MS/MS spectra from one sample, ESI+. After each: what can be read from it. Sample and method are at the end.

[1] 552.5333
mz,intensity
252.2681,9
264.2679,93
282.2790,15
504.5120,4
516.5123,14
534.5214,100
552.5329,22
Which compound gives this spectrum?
Cer 18:1;O2/17:0, C35H69NO3, [M+H]+; ceramide by its class-specific fragments. Double-bond positions are not determined. Elutes at 429 s.
Peak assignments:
- 252.2681 C17H34N+
- 264.2679 C18H34N+
- 282.2790 C18H36NO+
- 504.5120 C34H66NO+ (loss of CH4O2)
- 516.5123 C35H66NO+ (loss of 2 H2O)
- 534.5214 C35H68NO2+ (loss of H2O)
- 552.5329 C35H70NO3+ (precursor)

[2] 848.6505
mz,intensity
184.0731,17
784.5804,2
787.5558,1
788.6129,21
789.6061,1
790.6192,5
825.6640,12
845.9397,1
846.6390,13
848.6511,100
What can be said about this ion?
Level 3: PC O-42:6 | C50H90NO7P | [M+H]+. Elutes at 471 s.
Peak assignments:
- 184.0731 C5H15NO4P+
- 784.5804 C48H81O6P+•
- 848.6511 C50H91NO7P+ (precursor)

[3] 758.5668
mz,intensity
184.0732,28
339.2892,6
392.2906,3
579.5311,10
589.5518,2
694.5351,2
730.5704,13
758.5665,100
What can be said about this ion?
PC 34:2, C42H80NO8P, [M+H]+; phosphatidylcholine by its class-specific fragments. Elutes at 473 s.
Peak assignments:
- 184.0732 C5H15NO4P+
- 339.2892 C21H39O3+
- 392.2906 C20H43NO4P+
- 579.5311 C37H71O4+
- 589.5518 C39H73O3+
- 694.5351 C37H77NO8P+ (loss of C5H4)
- 730.5704 C41H81NO7P+ (loss of CO)
- 758.5665 C42H81NO8P+ (precursor)

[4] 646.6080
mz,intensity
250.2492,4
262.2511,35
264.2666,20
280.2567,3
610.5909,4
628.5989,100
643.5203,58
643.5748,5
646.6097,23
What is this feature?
Likely formula C42H79NO3 ([M+H]+, ion C42H80NO3+). Likely class: Sphingolipids. Estimated probability 0.96. Elutes at 487 s.
Peak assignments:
- 262.2511 C18H32N+
- 264.2666 C18H34N+
- 610.5909 C42H76NO+ (loss of 2 H2O)
- 628.5989 C42H78NO2+ (loss of H2O)
- 646.6097 C42H80NO3+ (precursor)

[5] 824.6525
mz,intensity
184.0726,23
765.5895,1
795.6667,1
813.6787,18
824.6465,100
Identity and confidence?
[M+H]+ of PC O-40:4, C48H90NO7P (rule-based lipid annotation). Elutes at 488 s.
Peak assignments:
- 184.0726 C5H15NO4P+
- 824.6465 C48H91NO7P+ (precursor)

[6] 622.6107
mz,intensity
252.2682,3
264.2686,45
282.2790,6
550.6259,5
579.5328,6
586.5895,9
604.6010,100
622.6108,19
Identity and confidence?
[M+H]+ of Cer 18:1;O2/22:0, C40H79NO3 (rule-based lipid annotation). Elutes at 509 s.
Peak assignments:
- 264.2686 C18H34N+
- 282.2790 C18H36NO+
- 550.6259 C38H80N+ (loss of C2O3)
- 586.5895 C40H76NO+ (loss of 2 H2O)
- 604.6010 C40H78NO2+ (loss of H2O)
- 622.6108 C40H80NO3+ (precursor)

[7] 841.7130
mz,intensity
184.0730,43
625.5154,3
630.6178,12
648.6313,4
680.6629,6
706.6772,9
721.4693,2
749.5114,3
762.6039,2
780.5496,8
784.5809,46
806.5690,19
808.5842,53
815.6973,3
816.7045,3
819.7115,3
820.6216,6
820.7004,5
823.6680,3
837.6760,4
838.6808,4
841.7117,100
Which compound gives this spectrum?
Lipid: SM 44:2;O2 (C49H97N2O6P, [M+H]+). Elutes at 512 s.
Peak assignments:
- 184.0730 C5H15NO4P+
- 630.6178 C42H80NO2+
- 815.6973 C47H96N2O6P+ (loss of C2H2)
- 841.7117 C49H98N2O6P+ (precursor)

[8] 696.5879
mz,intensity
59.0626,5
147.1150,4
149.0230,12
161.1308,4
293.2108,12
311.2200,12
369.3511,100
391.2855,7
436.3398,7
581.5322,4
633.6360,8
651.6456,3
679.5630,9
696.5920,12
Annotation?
Likely formula C45H74O4 ([M+NH4]+, ion C45H78NO4+). Estimated probability 0.96. Elutes at 531 s.
Peak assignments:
- 149.0230 C8H5O3+
- 293.2108 C18H29O3+
- 311.2200 C18H31O4+
- 369.3511 C27H45+
- 391.2855 C24H39O4+
- 436.3398 C26H46NO4+
- 581.5322 C40H69O2+
- 679.5630 C45H75O4+ (loss of NH3)
- 696.5920 C45H78NO4+ (precursor)

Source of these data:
Source: Homo sapiens
Study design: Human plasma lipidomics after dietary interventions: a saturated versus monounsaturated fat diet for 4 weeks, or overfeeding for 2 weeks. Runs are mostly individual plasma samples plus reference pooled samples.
Sample: material: plasma
Data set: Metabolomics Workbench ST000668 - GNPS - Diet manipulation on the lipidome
